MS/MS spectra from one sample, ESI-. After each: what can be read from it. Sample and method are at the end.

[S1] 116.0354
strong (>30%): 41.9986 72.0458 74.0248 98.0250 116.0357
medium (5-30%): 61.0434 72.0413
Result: The ion is C4H6NO3-. Eluted at 7.9 min. CE 77.
Peaks:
41.9986 CNO- (C3H6O2 lost)
72.0458 C3H6NO- (CO2 lost)
74.0248 C2H4NO2- (C2H2O lost)
98.0250 C4H4NO2- (H2O lost)
116.0357 C4H6NO3- (precursor)

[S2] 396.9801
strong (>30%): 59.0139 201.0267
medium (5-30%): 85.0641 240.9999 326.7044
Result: No confident match or formula. Eluted at 8.1 min. CE 77.

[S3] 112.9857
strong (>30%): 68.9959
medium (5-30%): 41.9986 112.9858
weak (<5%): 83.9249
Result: Ion C2F3O2-, likely [M-H]- of C2HF3O2; structure open. Likely class: Carboxylic acids and derivatives. Eluted at 7.9 min. CE 77.
Peaks:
68.9959 CF3- (CO2 lost)
112.9858 C2F3O2- (precursor)
Chance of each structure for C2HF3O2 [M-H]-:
Trifluoroacetic acid, O=C(O)C(F)(F)F: 0.49
2,2-difluoro-2-hydroxyacetyl fluoride, O=C(F)C(O)(F)F: 0.11
difluoromethyl carbonofluoridate, O=C(F)OC(F)F: 0.05
something else: 0.35

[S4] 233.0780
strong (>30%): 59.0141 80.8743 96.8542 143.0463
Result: The ion is C8H13N2O6-. Eluted at 5.9 min. CE 77.
Peaks:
59.0141 C2H3O2- (C6H10N2O4 lost)
143.0463 C5H7N2O3- (C3H6O3 lost)

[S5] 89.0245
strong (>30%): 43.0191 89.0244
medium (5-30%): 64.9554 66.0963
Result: The ion is C3H5O3-. Eluted at 4.6 min. CE 77.
Peaks:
43.0191 C2H3O- (CH2O2 lost)
89.0244 C3H5O3- (precursor)

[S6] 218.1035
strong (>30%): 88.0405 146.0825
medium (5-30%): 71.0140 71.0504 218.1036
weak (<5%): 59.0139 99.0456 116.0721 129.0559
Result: C9H17NO5, seen as [M-H]-. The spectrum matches pantothenic acid, CC(C)(CO)C(O)C(=O)NCCC(=O)O (MSI level 2). Class: Organooxygen compounds. Eluted at 6.3 min. CE 77.
Peaks:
59.0139 C2H3O2- acetate or sugar cross-ring ion
71.0140 C3H3O2- (C6H13NO3 lost)
71.0504 C4H7O- (piece *C(C)(C)CO)
88.0405 C3H6NO2- (C6H10O3 lost)
99.0456 C5H7O2- (C4H9NO3 lost)
116.0721 C5H10NO2- (C4H6O3 lost)
129.0559 C6H9O3- (piece *C(=O)C(O)C(C)(C)CO)
146.0825 C6H12NO3- (piece *NC(=O)C(O)C(C)(C)CO)
218.1036 C9H16NO5- (precursor)

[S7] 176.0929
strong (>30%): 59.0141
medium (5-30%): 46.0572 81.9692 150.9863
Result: The ion is C7H14NO4-. Eluted at 5.8 min. CE 77.
Peaks:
59.0141 C2H3O2- (C5H11NO2 lost)

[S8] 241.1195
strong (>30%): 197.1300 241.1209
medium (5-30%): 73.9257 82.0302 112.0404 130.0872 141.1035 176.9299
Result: Ion C11H17N2O4-, likely [M-H]- of C11H18N2O4; structure open. Likely class: Carboxylic acids and derivatives. Eluted at 3.7 min. CE 77.
Peaks:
82.0302 C4H4NO- (C7H13NO3 lost)
112.0404 C5H6NO2- (C6H11NO2 lost)
130.0872 C6H12NO2- (C5H5NO2 lost)
141.1035 C7H13N2O- (C4H4O3 lost)
197.1300 C10H17N2O2- (CO2 lost)
241.1209 C11H17N2O4- (precursor)
Chance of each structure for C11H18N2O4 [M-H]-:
Pyroglutamylleucine, CC(C)CC(NC(=O)C1CCC(=O)N1)C(=O)O: 0.41
PyroglutamylIsoleucine, CCC(C)C(NC(=O)C1CCC(=O)N1)C(=O)O: 0.28
2-[(5-oxopyrrolidine-2-carbonyl)amino]hexanoic acid, CCCCC(NC(=O)C1CCC(=O)N1)C(=O)O: 0.05
something else: 0.26

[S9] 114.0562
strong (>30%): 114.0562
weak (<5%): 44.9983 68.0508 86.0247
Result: The ion is C5H8NO2-. Eluted at 7.3 min. CE 77.
Peaks:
44.9983 CHO2- (C4H7N lost)
68.0508 C4H6N- (CH2O2 lost)
86.0247 C3H4NO2- (C2H4 lost)
114.0562 C5H8NO2- (precursor)

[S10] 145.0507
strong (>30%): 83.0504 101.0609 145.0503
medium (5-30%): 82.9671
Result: The ion is C6H9O4-. Eluted at 7.9 min. CE 77.
Peaks:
83.0504 C5H7O- (CH2O3 lost)
101.0609 C5H9O2- (CO2 lost)
145.0503 C6H9O4- (precursor)

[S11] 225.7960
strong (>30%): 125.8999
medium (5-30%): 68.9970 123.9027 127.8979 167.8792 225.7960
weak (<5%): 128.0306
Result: Unassigned. Eluted at 6.0 min. CE 77.

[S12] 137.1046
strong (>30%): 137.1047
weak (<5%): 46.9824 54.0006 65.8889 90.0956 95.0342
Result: No annotation. Eluted at 4.8 min. CE 77.

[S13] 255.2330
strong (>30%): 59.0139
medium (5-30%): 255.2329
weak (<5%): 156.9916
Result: Ion C16H31O2-, likely [M-H]- of C16H32O2; structure open. Likely class: Fatty Acyls. Eluted at 8.1 min. CE 77.
Peaks:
59.0139 C2H3O2- (C14H28 lost)
255.2329 C16H31O2- (precursor)
Chance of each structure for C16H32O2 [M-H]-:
Palmitic acid, CCCCCCCCCCCCCCCC(=O)O: 0.30
Tetradecyl acetate, CCCCCCCCCCCCCCOC(C)=O: 0.07
something else: 0.63

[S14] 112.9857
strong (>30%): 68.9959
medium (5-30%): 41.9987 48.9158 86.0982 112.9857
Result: Ion C2F3O2-, likely [M-H]- of C2HF3O2; structure open. Likely class: Carboxylic acids and derivatives. Eluted at 8.6 min. CE 77.
Peaks:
68.9959 CF3- (CO2 lost)
112.9857 C2F3O2- (precursor)
Chance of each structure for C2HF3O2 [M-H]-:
Trifluoroacetic acid, O=C(O)C(F)(F)F: 0.49
2,2-difluoro-2-hydroxyacetyl fluoride, O=C(F)C(O)(F)F: 0.09
difluoromethyl carbonofluoridate, O=C(F)OC(F)F: 0.05
something else: 0.37

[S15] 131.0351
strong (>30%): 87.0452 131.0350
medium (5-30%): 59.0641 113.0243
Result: Ion C5H7O4-, likely [M-H]- of C5H8O4; structure open. Eluted at 7.9 min. CE 77.
Peaks:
87.0452 C4H7O2- (CO2 lost)
113.0243 C5H5O3- (H2O lost)
131.0350 C5H7O4- (precursor)
Chance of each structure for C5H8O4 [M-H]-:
Glutaric acid, O=C(O)CCCC(=O)O: 0.30
2-hydroxy-2-methyl-3-oxobutanoic acid, CC(=O)C(C)(O)C(=O)O: 0.08
Dimethylmalonic acid, CC(C)(C(=O)O)C(=O)O: 0.05
something else: 0.57

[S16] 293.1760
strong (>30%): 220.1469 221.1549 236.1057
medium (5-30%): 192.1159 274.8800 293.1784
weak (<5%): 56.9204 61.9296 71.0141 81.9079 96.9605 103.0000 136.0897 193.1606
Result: Not annotated. Eluted at 3.6 min. CE 77.

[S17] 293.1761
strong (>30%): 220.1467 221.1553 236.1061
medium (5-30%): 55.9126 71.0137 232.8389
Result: Level 4: C17H25O4-. Eluted at 8.4 min. CE 77.
Peaks:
71.0137 C3H3O2-
220.1467 C14H20O2-•
221.1553 C14H21O2- (C3H4O2 lost)
236.1061 C13H16O4-•

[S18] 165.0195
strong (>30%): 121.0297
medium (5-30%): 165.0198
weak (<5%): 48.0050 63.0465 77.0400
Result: Ion C8H5O4-, likely [M-H]- of C8H6O4; structure open. Eluted at 6.8 min. CE 77.
Peaks:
121.0297 C7H5O2- (CO2 lost)
165.0198 C8H5O4- (precursor)
Chance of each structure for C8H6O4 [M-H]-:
Terephthalic acid, O=C(O)c1ccc(C(=O)O)cc1: 0.41
something else: 0.59

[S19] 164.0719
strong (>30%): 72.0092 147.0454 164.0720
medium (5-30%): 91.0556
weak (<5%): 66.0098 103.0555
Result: C9H11NO2, seen as [M-H]-; assigned to Phenylalanine, NC(Cc1ccccc1)C(=O)O. Likely class: Carboxylic acids and derivatives. Eluted at 4.9 min. CE 77.
Peaks:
72.0092 C2H2NO2- (C7H8 lost)
91.0556 C7H7- (piece *Cc1ccccc1)
103.0555 C8H7- (CH3NO2 lost)
147.0454 C9H7O2- (NH3 lost)
164.0720 C9H10NO2- (precursor)
Chance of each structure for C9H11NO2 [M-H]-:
Phenylalanine, NC(Cc1ccccc1)C(=O)O: 0.97
something else: 0.03

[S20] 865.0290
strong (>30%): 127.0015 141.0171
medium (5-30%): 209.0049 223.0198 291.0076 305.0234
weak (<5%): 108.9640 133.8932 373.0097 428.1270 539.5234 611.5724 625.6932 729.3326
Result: Not annotated. Eluted at 9.0 min. CE 77.

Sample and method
Organism: Escherichia coli
Instrument: Thermo Orbitrap Exploris 240
Strain: clinical isolate
Material: bacterial cell pellet
Time: 2 h
Treatment: untreated growth control
Sample: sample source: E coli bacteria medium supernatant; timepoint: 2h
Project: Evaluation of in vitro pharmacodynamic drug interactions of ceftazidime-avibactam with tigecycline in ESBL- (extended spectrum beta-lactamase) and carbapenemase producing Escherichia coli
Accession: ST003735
